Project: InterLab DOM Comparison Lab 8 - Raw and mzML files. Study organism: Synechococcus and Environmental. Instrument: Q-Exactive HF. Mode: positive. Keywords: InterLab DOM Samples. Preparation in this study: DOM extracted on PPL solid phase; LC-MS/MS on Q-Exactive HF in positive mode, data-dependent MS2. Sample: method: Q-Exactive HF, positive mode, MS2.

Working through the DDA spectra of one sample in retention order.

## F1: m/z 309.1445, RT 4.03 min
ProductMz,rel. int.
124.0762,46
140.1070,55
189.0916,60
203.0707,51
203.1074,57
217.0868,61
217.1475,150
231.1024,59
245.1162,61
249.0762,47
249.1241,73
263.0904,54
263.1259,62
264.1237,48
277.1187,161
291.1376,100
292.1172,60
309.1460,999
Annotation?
Composition C15H21N2O5+; not identified further.

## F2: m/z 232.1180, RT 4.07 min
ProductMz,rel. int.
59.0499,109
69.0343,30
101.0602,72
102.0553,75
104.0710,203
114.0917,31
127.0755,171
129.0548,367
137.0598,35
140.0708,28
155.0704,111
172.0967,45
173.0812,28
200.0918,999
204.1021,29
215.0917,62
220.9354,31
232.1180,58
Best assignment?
Likely formula C10H17NO5 ([M+H]+, ion C10H18NO5+).

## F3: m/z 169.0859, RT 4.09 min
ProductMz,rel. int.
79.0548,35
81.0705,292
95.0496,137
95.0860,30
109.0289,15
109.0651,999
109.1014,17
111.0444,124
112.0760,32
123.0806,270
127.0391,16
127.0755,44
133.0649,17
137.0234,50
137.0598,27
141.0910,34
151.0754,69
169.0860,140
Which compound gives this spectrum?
Peaks explained: 123.0806 C8H11O+, 109.0651 C7H9O+, 95.0496 C6H7O+, 81.0705 C6H9+. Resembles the [M+H-H2O]+ spectrum of Vanylglycol (COc1cc(C(O)CO)ccc1O, m/z 167.0703); the precursor differs by +H2. 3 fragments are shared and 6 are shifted. That gives C9H13O3+. Treat the relationship as a lead only.

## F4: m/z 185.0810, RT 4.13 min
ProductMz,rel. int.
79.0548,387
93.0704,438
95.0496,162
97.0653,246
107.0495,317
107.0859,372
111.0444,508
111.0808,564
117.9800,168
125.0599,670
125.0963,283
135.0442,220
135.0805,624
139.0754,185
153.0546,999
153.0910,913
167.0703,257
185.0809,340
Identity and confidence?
Composition C9H13O4+; not identified further.

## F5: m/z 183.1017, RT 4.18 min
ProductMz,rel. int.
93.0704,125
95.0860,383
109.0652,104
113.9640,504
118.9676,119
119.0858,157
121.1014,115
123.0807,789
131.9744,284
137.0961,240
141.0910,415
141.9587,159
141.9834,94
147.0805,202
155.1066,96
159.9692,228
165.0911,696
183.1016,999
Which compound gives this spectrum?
Fragment formulas: 165.0911 C10H13O2+, 141.0910 C8H13O2+, 123.0807 C8H11O+, 95.0860 C7H11+. Composition C10H15O3+; not identified further.
